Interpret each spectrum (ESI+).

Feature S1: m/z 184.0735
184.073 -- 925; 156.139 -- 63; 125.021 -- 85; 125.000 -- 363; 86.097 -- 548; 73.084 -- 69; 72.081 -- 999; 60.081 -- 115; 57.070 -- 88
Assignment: Ion formula C5H15NO4P+; adduct and structure open. Eluted at 0.2 min.
Peak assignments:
- 184.073 = C5H15NO4P+ (precursor)
- 125.000 = C2H6O4P+ loss of C3H9N
- 86.097 = C5H12N+ loss of H3PO4
- 72.081 = C4H10N+
- 60.081 = C3H10N+
- 57.070 = C4H9+

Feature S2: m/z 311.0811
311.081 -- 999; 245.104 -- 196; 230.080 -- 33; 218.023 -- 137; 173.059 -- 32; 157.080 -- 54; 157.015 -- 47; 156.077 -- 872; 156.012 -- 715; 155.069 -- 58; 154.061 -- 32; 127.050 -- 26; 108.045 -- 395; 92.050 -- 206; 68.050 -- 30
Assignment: Level 2: Sulfadimethoxine | C12H14N4O4S | [M+H]+ | COc1cc(NS(=O)(=O)c2ccc(N)cc2)nc(OC)n1 The spectrum does not separate it from Sulfadoxine (COc1ncnc(NS(=O)(=O)c2ccc(N)cc2)c1OC). Class: Benzenoids > Benzene and substituted derivatives. Eluted at 0.2 min.
Peak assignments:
- 311.081 = C12H15N4O4S+ (precursor)
- 245.104 = C12H13N4O2+ loss of H2O2S
- 218.023 = C6H8N3O4S+ loss of C6H7N
- 156.077 = C6H10N3O2+
- 156.012 = C6H6NO2S+
- 154.061 = C6H8N3O2+
- 127.050 = C5H7N2O2+
- 108.045 = C6H6NO+
- 92.050 = C6H6N+

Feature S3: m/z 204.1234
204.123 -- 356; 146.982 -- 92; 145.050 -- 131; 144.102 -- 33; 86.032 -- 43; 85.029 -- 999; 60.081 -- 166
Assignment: [M]+, C9H18NO4, CC(=O)OC(CC(=O)O)C[N+](C)(C)C, Acetylcarnitine [level 2] Regioisomers cannot be ruled out by MS2. Class: Lipids and lipid-like molecules > Fatty Acyls. Eluted at 0.3 min.
Peak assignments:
- 204.123 = C9H18NO4+ (precursor)
- 145.050 = C6H9O4+ (piece *CC(CC(=O)O)OC(C)=O)
- 144.102 = C7H14NO2+ loss of C2H4O2
- 85.029 = C4H5O2+ acylcarnitine marker
- 60.081 = C3H10N+ protonated trimethylamine

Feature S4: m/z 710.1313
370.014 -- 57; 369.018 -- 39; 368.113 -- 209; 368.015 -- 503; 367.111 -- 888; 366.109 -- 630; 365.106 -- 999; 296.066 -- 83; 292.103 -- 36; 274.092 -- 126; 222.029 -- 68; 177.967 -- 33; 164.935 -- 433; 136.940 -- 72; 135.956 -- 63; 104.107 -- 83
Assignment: No confident match or formula. Eluted at 0.3 min.

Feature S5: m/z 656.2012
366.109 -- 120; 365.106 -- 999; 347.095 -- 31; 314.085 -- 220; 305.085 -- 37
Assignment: [M+Na]+ of C23H39NO19: Glycan 3'-Sialyllactose, CC(=O)NC1C(O)CC(OC2C(O)C(CO)OC(OC3C(CO)OC(O)C(O)C3O)C2O)(C(=O)O)OC1C(O)C(O)CO, or an isomer much like it. Likely class: Organooxygen compounds. Eluted at 0.3 min.
Candidates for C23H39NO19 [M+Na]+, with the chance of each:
- Glycan 3'-Sialyllactose, CC(=O)NC1C(O)CC(OC2C(O)C(CO)OC(OC3C(CO)OC(O)C(O)C3O)C2O)(C(=O)O)OC1C(O)C(O)CO (0.05)
- CC(=O)NC1C(O)CC(OCC2OC(OC(C(O)CO)C(O)C(O)C=O)C(O)C(O)C2O)(C(=O)O)OC1C(O)C(O)CO (0.05)
- CC(=O)NC1C(O)CC(OC2C(CO)OC(OC3C(CO)OC(O)C(O)C3O)C(O)C2O)(C(=O)O)OC1C(O)C(O)CO (0.04)
- CC(=O)NC1C(O)CC(OC2C(O)C(CO)OC(OCC3OC(O)C(O)C(O)C3O)C2O)(C(=O)O)OC1C(O)C(O)CO (0.03)
- not listed (0.83)
Peak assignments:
- 365.106 = C12H22NaO11+
- 314.085 = C11H17NNaO8+

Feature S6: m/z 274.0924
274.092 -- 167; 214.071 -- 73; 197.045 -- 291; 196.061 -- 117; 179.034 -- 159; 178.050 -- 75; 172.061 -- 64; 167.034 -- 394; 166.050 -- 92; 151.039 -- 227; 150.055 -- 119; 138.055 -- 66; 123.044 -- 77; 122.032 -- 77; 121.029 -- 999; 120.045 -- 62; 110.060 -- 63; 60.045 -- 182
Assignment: Ion formula C11H16NO7+; adduct and structure open. Likely class: Organooxygen compounds. Eluted at 0.3 min.
Peak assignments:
- 274.092 = C11H16NO7+ (precursor)
- 214.071 = C9H12NO5+ loss of C2H4O2
- 197.045 = C9H9O5+ loss of C2H7NO2
- 196.061 = C9H10NO4+ loss of C2H6O3
- 179.034 = C9H7O4+ loss of C2H9NO3
- 178.050 = C9H8NO3+ loss of C2H8O4
- 172.061 = C7H10NO4+
- 167.034 = C8H7O4+
- 166.050 = C8H8NO3+
- 151.039 = C8H7O3+
- 150.055 = C8H8NO2+
- 138.055 = C7H8NO2+
- 123.044 = C7H7O2+
- 121.029 = C7H5O2+
- 120.045 = C7H6NO+
- 110.060 = C6H8NO+
- 60.045 = C2H6NO+

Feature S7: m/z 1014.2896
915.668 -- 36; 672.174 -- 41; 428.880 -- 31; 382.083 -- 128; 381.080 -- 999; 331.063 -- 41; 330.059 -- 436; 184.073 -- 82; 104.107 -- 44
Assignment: Unassigned. Eluted at 0.3 min.

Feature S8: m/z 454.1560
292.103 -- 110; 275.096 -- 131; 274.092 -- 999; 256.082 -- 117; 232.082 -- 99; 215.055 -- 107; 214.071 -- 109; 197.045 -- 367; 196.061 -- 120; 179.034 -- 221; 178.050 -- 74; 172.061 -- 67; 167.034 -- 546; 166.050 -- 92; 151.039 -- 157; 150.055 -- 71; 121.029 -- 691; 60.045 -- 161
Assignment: Ion formula C17H28NO13+; adduct and structure open. Likely class: Organooxygen compounds. Eluted at 0.3 min.
Peak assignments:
- 292.103 = C11H18NO8+
- 274.092 = C11H16NO7+
- 256.082 = C11H14NO6+
- 232.082 = C9H14NO6+
- 215.055 = C9H11O6+
- 214.071 = C9H12NO5+
- 197.045 = C9H9O5+
- 196.061 = C9H10NO4+
- 179.034 = C9H7O4+
- 178.050 = C9H8NO3+
- 172.061 = C7H10NO4+
- 167.034 = C8H7O4+
- 166.050 = C8H8NO3+
- 151.039 = C8H7O3+
- 150.055 = C8H8NO2+
- 121.029 = C7H5O2+
- 60.045 = C2H6NO+

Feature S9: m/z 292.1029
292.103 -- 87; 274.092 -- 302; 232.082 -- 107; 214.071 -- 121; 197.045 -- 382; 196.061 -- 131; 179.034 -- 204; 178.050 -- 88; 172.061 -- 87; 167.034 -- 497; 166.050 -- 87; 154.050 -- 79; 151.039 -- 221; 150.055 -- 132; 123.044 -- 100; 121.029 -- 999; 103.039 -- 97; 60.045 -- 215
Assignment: Ion formula C11H18NO8+; adduct and structure open. Likely class: Organooxygen compounds. Eluted at 0.3 min.
Peak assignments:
- 292.103 = C11H18NO8+ (precursor)
- 274.092 = C11H16NO7+ loss of H2O
- 232.082 = C9H14NO6+ loss of C2H4O2
- 214.071 = C9H12NO5+ loss of C2H6O3
- 197.045 = C9H9O5+ loss of C2H9NO3
- 196.061 = C9H10NO4+ loss of C2H8O4
- 179.034 = C9H7O4+
- 178.050 = C9H8NO3+
- 172.061 = C7H10NO4+
- 167.034 = C8H7O4+
- 166.050 = C8H8NO3+
- 154.050 = C7H8NO3+
- 151.039 = C8H7O3+
- 150.055 = C8H8NO2+
- 123.044 = C7H7O2+
- 121.029 = C7H5O2+
- 103.039 = C4H7O3+
- 60.045 = C2H6NO+

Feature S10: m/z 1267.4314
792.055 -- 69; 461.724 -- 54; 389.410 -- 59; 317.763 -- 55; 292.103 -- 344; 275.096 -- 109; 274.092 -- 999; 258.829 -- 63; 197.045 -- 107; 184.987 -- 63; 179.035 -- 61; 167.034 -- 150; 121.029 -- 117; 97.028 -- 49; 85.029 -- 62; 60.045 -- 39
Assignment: Not annotated. Eluted at 0.4 min.

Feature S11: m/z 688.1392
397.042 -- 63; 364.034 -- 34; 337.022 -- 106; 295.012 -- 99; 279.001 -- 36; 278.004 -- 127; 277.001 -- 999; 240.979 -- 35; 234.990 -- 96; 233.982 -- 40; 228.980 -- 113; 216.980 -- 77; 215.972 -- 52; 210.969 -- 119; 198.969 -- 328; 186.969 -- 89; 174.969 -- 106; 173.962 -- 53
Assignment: Not annotated. Eluted at 0.4 min.

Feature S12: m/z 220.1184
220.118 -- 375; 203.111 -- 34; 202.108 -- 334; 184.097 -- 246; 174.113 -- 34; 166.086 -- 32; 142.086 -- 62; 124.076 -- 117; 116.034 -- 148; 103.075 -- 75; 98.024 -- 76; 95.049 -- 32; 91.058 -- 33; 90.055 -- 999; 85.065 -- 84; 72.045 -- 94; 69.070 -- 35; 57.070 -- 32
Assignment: Level 2: pantothenic acid | C9H17NO5 | [M+H]+ | CC(C)(CO)C(O)C(=O)NCCC(=O)O. (Organic oxygen compounds / Organooxygen compounds). Eluted at 0.4 min.
Peak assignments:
- 220.118 = C9H18NO5+ (precursor)
- 202.108 = C9H16NO4+ loss of H2O
- 184.097 = C9H14NO3+ loss of 2 H2O
- 174.113 = C8H16NO3+ loss of CH2O2
- 166.086 = C9H12NO2+ loss of 3 H2O
- 142.086 = C7H12NO2+ loss of C2H6O3
- 124.076 = C7H10NO+ loss of C2H8O4
- 116.034 = C4H6NO3+ (piece *C(=O)NCCC(=O)O)
- 103.075 = C5H11O2+ (piece *C(O)C(C)(C)CO)
- 98.024 = C4H4NO2+
- 95.049 = C6H7O+
- 90.055 = C3H8NO2+
- 85.065 = C5H9O+
- 72.045 = C3H6NO+
- 69.070 = C5H9+
- 57.070 = C4H9+

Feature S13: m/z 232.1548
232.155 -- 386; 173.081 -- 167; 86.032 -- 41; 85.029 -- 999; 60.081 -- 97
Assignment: Lipid CAR 4:0 (C11H21NO4, [M+H]+), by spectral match. (acylcarnitine). Eluted at 0.4 min.
Peak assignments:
- 232.155 = C11H22NO4+ (precursor)
- 173.081 = C8H13O4+ loss of C3H9N
- 85.029 = C4H5O2+
- 60.081 = C3H10N+

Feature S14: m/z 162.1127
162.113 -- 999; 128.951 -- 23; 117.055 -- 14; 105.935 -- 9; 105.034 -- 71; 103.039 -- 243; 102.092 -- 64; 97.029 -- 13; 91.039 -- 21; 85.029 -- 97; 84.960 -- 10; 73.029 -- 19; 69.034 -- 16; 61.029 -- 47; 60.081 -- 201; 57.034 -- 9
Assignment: Ion formula C7H16NO3+; adduct and structure open. Eluted at 0.4 min.
Peak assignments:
- 162.113 = C7H16NO3+ (precursor)
- 117.055 = C5H9O3+ loss of C2H7N
- 103.039 = C4H7O3+ loss of C3H9N
- 102.092 = C5H12NO+ loss of C2H4O2
- 91.039 = C3H7O3+ loss of C4H9N
- 85.029 = C4H5O2+ loss of C3H11NO
- 73.029 = C3H5O2+ loss of C4H11NO
- 69.034 = C4H5O+ loss of C3H11NO2
- 61.029 = C2H5O2+
- 60.081 = C3H10N+

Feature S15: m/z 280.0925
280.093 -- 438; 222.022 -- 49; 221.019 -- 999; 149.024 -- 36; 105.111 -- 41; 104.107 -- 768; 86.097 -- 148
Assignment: Glycero-3-phosphocholine, C[N+](C)(C)CCOP(=O)([O-])OCC(O)CO; C8H20NO6P, [M+Na]+. No standard was run. Likely class: Glycerophospholipids. Eluted at 0.4 min.
Candidates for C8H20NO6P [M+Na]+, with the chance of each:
- Glycero-3-phosphocholine, C[N+](C)(C)CCOP(=O)([O-])OCC(O)CO (0.98)
- not listed (0.02)
Peak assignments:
- 280.093 = C8H20NNaO6P+ (precursor)
- 221.019 = C5H11NaO6P+ (piece *CCOP(=O)([O-])OCC(O)CO)
- 104.107 = C5H14NO+ choline
- 86.097 = C5H12N+

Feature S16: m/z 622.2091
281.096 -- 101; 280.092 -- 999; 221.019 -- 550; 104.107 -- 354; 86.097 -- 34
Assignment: Unknown. Eluted at 0.5 min.

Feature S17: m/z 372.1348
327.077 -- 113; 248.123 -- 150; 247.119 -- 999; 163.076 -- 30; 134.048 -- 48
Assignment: No confident match or formula. Eluted at 0.5 min.

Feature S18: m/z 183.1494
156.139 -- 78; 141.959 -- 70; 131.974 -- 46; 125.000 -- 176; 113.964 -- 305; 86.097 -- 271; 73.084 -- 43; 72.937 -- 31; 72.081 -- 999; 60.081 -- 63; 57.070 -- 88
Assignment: C10H19N2O+; most likely C10H18N2O as [M+H]+. No structure assigned. Eluted at 0.6 min.
Peak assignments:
- 156.139 = C9H18NO+ loss of HCN
- 86.097 = C5H12N+ loss of C5H7NO
- 72.081 = C4H10N+
- 60.081 = C3H10N+
- 57.070 = C4H9+

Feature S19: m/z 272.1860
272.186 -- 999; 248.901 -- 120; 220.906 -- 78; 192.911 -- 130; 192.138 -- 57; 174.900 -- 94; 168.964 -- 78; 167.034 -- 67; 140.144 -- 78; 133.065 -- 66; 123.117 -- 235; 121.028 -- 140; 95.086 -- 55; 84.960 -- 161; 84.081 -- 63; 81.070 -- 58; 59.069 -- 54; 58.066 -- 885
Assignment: C14H26NO4+; most likely C14H25NO4 as [M+H]+. No structure assigned. Eluted at 0.6 min.
Candidates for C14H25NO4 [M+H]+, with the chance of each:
- COC(=O)CCC(=O)OC1CC(C)(C)NC(C)(C)C1 (0.30)
- CC1(C)CC(OC(=O)CCCC(=O)O)CC(C)(C)N1 (0.28)
- CC(CC(=O)OC1CC(C)(C)NC(C)(C)C1)C(=O)O (0.04)
- not listed (0.38)
Peak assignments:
- 272.186 = C14H26NO4+ (precursor)
- 192.138 = C12H18NO+ loss of C2H8O3
- 140.144 = C9H18N+
- 133.065 = C9H9O+
- 123.117 = C9H15+
- 121.028 = C7H5O2+
- 95.086 = C7H11+
- 84.081 = C5H10N+
- 81.070 = C6H9+
- 58.066 = C3H8N+

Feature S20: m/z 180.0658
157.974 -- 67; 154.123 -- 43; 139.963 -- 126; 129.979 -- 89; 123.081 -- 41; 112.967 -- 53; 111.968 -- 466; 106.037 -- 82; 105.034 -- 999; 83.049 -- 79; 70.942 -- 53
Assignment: Ion formula C9H10NO3+; adduct and structure open. Likely class: Benzene and substituted derivatives. Eluted at 0.7 min.
Peak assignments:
- 105.034 = C7H5O+ loss of C2H5NO2
- 83.049 = C5H7O+ loss of C4H3NO2

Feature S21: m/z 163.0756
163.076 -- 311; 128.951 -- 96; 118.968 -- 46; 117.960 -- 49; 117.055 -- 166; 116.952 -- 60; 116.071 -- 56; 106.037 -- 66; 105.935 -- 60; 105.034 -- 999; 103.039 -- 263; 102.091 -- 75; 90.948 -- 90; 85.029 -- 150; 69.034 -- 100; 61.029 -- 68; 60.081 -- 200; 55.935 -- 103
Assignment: Ion formula C10H11O2+; adduct and structure open. Possibly formed in the source. Eluted at 0.7 min.
Peak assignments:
- 163.076 = C10H11O2+ (precursor)
- 105.034 = C7H5O+ loss of C3H6O
- 85.029 = C4H5O2+ loss of C6H6
- 69.034 = C4H5O+ loss of C6H6O
- 61.029 = C2H5O2+

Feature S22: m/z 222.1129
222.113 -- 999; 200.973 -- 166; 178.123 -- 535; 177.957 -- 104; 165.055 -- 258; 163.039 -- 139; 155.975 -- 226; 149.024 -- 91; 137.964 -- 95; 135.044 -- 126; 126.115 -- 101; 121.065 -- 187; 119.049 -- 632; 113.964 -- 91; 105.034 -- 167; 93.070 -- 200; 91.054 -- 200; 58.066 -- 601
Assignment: Ion formula C12H16NO3+; adduct and structure open. Eluted at 0.8 min.
Peak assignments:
- 222.113 = C12H16NO3+ (precursor)
- 178.123 = C11H16NO+ loss of CO2
- 165.055 = C9H9O3+ loss of C3H7N
- 163.039 = C9H7O3+ loss of C3H9N
- 149.024 = C8H5O3+ loss of C4H11N
- 135.044 = C8H7O2+ loss of C4H9NO
- 121.065 = C8H9O+
- 119.049 = C8H7O+
- 105.034 = C7H5O+
- 93.070 = C7H9+
- 91.054 = C7H7+
- 58.066 = C3H8N+

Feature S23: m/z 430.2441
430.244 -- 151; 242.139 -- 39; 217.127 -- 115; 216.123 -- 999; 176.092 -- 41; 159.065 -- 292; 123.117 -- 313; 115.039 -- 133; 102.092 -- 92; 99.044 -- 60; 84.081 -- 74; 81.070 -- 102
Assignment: Ion formula C21H36NO8+; adduct and structure open. Likely class: Carboxylic acids and derivatives. Eluted at 0.8 min.
Peak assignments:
- 430.244 = C21H36NO8+ (precursor)
- 216.123 = C10H18NO4+
- 176.092 = C7H14NO4+
- 159.065 = C7H11O4+
- 123.117 = C9H15+
- 115.039 = C5H7O3+
- 102.092 = C5H12NO+
- 99.044 = C5H7O2+
- 84.081 = C5H10N+
- 81.070 = C6H9+

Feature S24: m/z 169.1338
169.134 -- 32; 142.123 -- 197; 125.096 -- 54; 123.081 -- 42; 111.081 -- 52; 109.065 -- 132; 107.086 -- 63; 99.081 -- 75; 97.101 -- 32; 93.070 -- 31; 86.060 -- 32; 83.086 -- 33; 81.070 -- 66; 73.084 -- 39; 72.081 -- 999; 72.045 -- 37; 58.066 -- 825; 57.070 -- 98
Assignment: Ion formula C9H17N2O+; adduct and structure open. Eluted at 0.8 min.
Peak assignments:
- 169.134 = C9H17N2O+ (precursor)
- 142.123 = C8H16NO+ loss of HCN
- 125.096 = C8H13O+ loss of CH4N2
- 123.081 = C8H11O+ loss of CH6N2
- 111.081 = C7H11O+ loss of C2H6N2
- 109.065 = C7H9O+ loss of C2H8N2
- 107.086 = C8H11+ loss of CH6N2O
- 99.081 = C6H11O+ loss of C3H6N2
- 81.070 = C6H9+ loss of C3H8N2O
- 72.081 = C4H10N+ loss of C5H7NO
- 58.066 = C3H8N+
- 57.070 = C4H9+

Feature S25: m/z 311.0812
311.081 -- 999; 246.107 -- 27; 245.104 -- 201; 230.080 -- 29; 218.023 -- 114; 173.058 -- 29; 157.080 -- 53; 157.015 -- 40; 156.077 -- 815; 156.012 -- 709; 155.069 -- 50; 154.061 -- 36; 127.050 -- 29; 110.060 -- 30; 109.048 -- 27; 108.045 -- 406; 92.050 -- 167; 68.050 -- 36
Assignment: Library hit: Sulfadimethoxine; C12H14N4O4S; [M+H]+; COc1cc(NS(=O)(=O)c2ccc(N)cc2)nc(OC)n1. Ambiguous: Sulfadoxine (COc1ncnc(NS(=O)(=O)c2ccc(N)cc2)c1OC) fits too. Compound class: Benzenoids > Benzene and substituted derivatives. Eluted at 0.8 min.
Peak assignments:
- 311.081 = C12H15N4O4S+ (precursor)
- 245.104 = C12H13N4O2+ loss of H2O2S
- 218.023 = C6H8N3O4S+ loss of C6H7N
- 156.077 = C6H10N3O2+
- 156.012 = C6H6NO2S+
- 154.061 = C6H8N3O2+
- 127.050 = C5H7N2O2+
- 110.060 = C6H8NO+
- 108.045 = C6H6NO+
- 92.050 = C6H6N+

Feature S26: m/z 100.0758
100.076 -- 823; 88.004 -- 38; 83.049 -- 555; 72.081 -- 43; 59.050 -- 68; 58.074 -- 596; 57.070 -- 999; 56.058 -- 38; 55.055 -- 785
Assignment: Ion formula C5H10NO+; adduct and structure open. Eluted at 0.8 min.
Peak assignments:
- 100.076 = C5H10NO+ (precursor)
- 83.049 = C5H7O+ loss of NH3
- 72.081 = C4H10N+ loss of CO
- 59.050 = C3H7O+ loss of C2H3N
- 57.070 = C4H9+ loss of HNCO
- 55.055 = C4H7+ loss of CH3NO

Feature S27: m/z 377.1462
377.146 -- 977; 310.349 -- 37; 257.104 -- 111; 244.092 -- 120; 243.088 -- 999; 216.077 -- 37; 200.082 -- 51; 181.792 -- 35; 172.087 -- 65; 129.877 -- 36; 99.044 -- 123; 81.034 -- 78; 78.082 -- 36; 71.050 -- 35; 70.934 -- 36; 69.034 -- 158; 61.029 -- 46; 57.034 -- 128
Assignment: Putatively Riboflavin (C17H20N4O6, [M+H]+): Cc1cc2nc3c(=O)[nH]c(=O)nc-3n(CC(O)C(O)C(O)CO)c2cc1C. Class: Pteridines and derivatives. Eluted at 0.8 min.
Peak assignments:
- 377.146 = C17H21N4O6+ (precursor)
- 257.104 = C13H13N4O2+ (piece *Cn1c2nc(=O)[nH]c(=O)c-2nc2cc(C)c(C)cc21)
- 243.088 = C12H11N4O2+ (piece *n1c2nc(=O)[nH]c(=O)c-2nc2cc(C)c(C)cc21)
- 216.077 = C11H10N3O2+
- 200.082 = C11H10N3O+
- 172.087 = C10H10N3+
- 99.044 = C5H7O2+
- 81.034 = C5H5O+
- 71.050 = C4H7O+
- 69.034 = C4H5O+
- 61.029 = C2H5O2+
- 57.034 = C3H5O+

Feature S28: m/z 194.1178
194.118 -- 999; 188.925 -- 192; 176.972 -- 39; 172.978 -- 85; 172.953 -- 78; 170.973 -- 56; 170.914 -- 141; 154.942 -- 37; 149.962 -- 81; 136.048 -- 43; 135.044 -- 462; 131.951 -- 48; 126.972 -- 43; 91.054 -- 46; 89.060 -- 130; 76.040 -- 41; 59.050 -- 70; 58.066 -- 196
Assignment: C11H16NO2+; most likely C11H15NO2 as [M+H]+. No structure assigned. Eluted at 0.8 min.
Candidates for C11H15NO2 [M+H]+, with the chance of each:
- 1,3-Benzodioxolylbutanamine, CCC(N)Cc1ccc2c(c1)OCO2 (0.13)
- CNC(C)Cc1cccc(C(=O)O)c1 (in silico) (0.04)
- not listed (0.83)
Peak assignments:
- 194.118 = C11H16NO2+ (precursor)
- 135.044 = C8H7O2+ loss of C3H9N
- 91.054 = C7H7+
- 76.040 = C2H6NO2+
- 59.050 = C3H7O+
- 58.066 = C3H8N+

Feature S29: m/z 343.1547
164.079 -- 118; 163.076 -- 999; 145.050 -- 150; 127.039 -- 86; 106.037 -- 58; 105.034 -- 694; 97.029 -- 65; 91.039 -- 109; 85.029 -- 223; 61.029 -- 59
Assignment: Ion formula C20H23O5+; adduct and structure open. Likely class: Benzene and substituted derivatives. Eluted at 1.0 min.
Peak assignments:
- 163.076 = C10H11O2+
- 145.050 = C6H9O4+
- 127.039 = C6H7O3+
- 105.034 = C7H5O+
- 97.029 = C5H5O2+
- 91.039 = C3H7O3+
- 85.029 = C4H5O2+
- 61.029 = C2H5O2+

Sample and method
Species: Mus musculus
MS platform: Q Exactive
Method: C18 positive mode DDA Q Exactive
Title: Maternal Infant Mouse Antibiotics
Keywords: antibiotics, milk
MassIVE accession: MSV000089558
